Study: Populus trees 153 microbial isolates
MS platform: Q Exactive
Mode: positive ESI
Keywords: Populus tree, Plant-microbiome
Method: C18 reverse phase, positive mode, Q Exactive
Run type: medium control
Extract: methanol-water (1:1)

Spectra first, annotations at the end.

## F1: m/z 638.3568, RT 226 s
- 263.1395 <100> C14H19N2O3+
- 136.0759 <21> C8H10NO+
- 213.1600 <18> C11H21N2O2+
- 426.2031 <18> C23H28N3O5+
- 185.1651 <11> C10H21N2O+
- 264.1430 <9>
- 261.1239 <8> C14H17N2O3+
- 233.1288 <7> C13H17N2O2+
## F2: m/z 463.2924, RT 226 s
- 219.1133 <100> C12H15N2O2+
- 191.1182 <85> C11H15N2O+
- 245.1864 <65> C12H25N2O3+
- 299.1607 <46> C14H23N2O5+
- 350.2057 <40>
- 417.2027 <37>
- 120.0810 <34>
- 345.1664 <18>
- 281.1501 <15> C14H21N2O4+
- 333.1447 <11> C17H21N2O5+
- 282.1341 <10> C14H20NO5+
- 379.1511 <9>
- 236.1286 <9> C13H18NO3+
- 303.1708 <9> C17H23N2O3+
- 332.1975 <8> C18H26N3O3+
- 399.1920 <8>
- 371.1969 <8> C21H27N2O4+ (loss of C3H12N2O)
- 254.1026 <8> C12H16NO5+
## F3: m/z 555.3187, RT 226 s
- 233.1652 <100> C14H21N2O+
- 261.1601 <88> C15H21N2O2+
- 295.1657 <46> C15H23N2O4+
- 120.0809 <43>
- 182.0815 <18> C9H12NO3+
- 311.1759 <8> C19H23N2O2+
- 262.1639 <8>
- 234.1684 <7>
- 229.1548 <7> C11H21N2O3+
- 129.1024 <6>
- 136.0760 <6> C8H10NO+
- 199.1808 <6> C11H23N2O+
- 227.1759 <5> C12H23N2O2+
- 470.2660 <5> C26H36N3O5+ (loss of C4H7NO)
- 339.1714 <5> C20H23N2O3+
- 225.1241 <5> C11H17N2O3+
- 442.1974 <5> C23H28N3O6+
- 249.1600 <4> C14H21N2O2+
## F4: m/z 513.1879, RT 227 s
- 353.1503 <100> C20H21N2O4+
- 449.1714 <83> C25H25N2O6+ (loss of CH2O2 + H2O)
- 403.1658 <79> C24H23N2O4+
- 399.1557 <57> C21H23N2O6+
- 120.0810 <47>
- 136.0759 <44> C8H10NO+
- 229.1551 <36> C11H21N2O3+
- 238.1231 <34> C16H16NO+
- 284.1133 <32> C13H18NO6+
- 212.0919 <28> C10H14NO4+
- 290.1181 <24> C19H16NO2+
- 450.1753 <19>
- 354.1534 <18>
- 285.1242 <17> C16H17N2O3+
- 325.1764 <15>
- 495.1766 <14> C26H27N2O8+ (loss of H2O)
- 282.0977 <14> C13H16NO6+
- 404.1689 <14>
## F5: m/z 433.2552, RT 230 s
- 189.0760 <100> C8H13O5+
- 256.1548 <35> C13H22NO4+
- 182.1179 <21> C10H16NO2+
- 274.1654 <9> C13H24NO5+
- 302.1603 <9> C14H24NO6+
- 190.0794 <6>
- 115.0392 <5> C5H7O3+
- 341.2078 <5> C17H29N2O5+ (loss of C3H8O3)
- 295.2021 <5> C16H27N2O3+
## F6: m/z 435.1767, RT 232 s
- 276.0871 <100> C14H14NO5+
- 214.0865 <72> C13H12NO2+
- 230.0815 <46> C13H12NO3+
- 132.1021 <29> C6H14NO2+
- 248.0921 <27> C13H14NO4+
- 389.1713 <25> C20H25N2O6+ (loss of CH2O2)
- 232.0972 <21> C13H14NO3+
- 136.0759 <21> C8H10NO+
- 121.0650 <17> C8H9O+
- 258.0765 <17> C14H12NO4+
- 189.0760 <14> C8H13O5+
- 417.2020 <11>
- 277.0905 <10>
- 164.0709 <9> C9H10NO2+
- 107.0492 <9> C7H7O+
- 190.0793 <8>
- 250.1441 <8> C14H20NO3+
- 327.1708 <7> C19H23N2O3+
## F7: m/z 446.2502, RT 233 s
- 228.1234 <100> C11H18NO4+
- 270.1339 <46> C13H20NO5+
- 231.1707 <41> C11H23N2O3+
- 182.1178 <40> C10H16NO2+
- 353.2073 <33> C18H29N2O5+ (loss of C2H7NO3)
- 297.1451 <28> C14H21N2O5+
- 254.1030 <24> C12H16NO5+
- 198.0761 <21> C9H12NO4+
- 183.0768 <21> C8H11N2O3+
- 216.0868 <20> C9H14NO5+
- 120.0809 <20>
- 129.0547 <19> C6H9O3+
- 200.1282 <18> C10H18NO3+
- 269.1502 <18> C13H21N2O4+
- 219.1341 <17> C9H19N2O4+
- 315.1555 <15> C14H23N2O6+
- 132.1021 <14> C6H14NO2+
- 354.2103 <13>
## F8: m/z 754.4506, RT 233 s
- 360.1924 <100>
- 296.1973 <30> C15H26N3O3+
- 263.1396 <24> C14H19N2O3+
- 197.1286 <16> C10H17N2O2+
- 361.1959 <12>
- 367.2708 <7>
- 395.2661 <7> C20H35N4O4+
- 169.1338 <6> C9H17N2O+

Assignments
F1 (638.3568): Likely formula C34H47N5O7 ([M+H]+, ion C34H48N5O7+). Class: Polypeptides.
F2 (463.2924): Likely formula C24H38N4O5 ([M+H]+, ion C24H39N4O5+). Class: Polypeptides. Estimated probability 1.00.
F3 (555.3187): Likely formula C30H42N4O6 ([M+H]+, ion C30H43N4O6+). Class: Polypeptides. Estimated probability 0.97.
Ranked candidates for C30H42N4O6 [M+H]+: CC(C)CC(NC(=O)C(N)Cc1ccccc1)C(=O)NC(CC(C)C)C(=O)NC(Cc1ccc(O)cc1)C(=O)O (in silico) (0.07); CCC(C)C(NC(=O)C(N)Cc1ccccc1)C(=O)NC(CC(C)C)C(=O)NC(Cc1ccc(O)cc1)C(=O)O (in silico) (0.04); not listed (0.89)
F4 (513.1879): Likely formula C26H28N2O9 ([M+H]+, ion C26H29N2O9+). Class: Carboxylic acids and derivatives.
F5 (433.2552): Likely formula C20H36N2O8 ([M+H]+, ion C20H37N2O8+). Class: Carboxylic acids and derivatives.
F6 (435.1767): Likely formula C21H26N2O8 ([M+H]+, ion C21H27N2O8+). Class: Carboxylic acids and derivatives. Estimated probability 0.87.
F7 (446.2502): Likely formula C20H35N3O8 ([M+H]+, ion C20H36N3O8+). Estimated probability 0.95.
F8 (754.4506): Ion formula C39H60N7O8+; adduct and structure open. Class: Polypeptides.
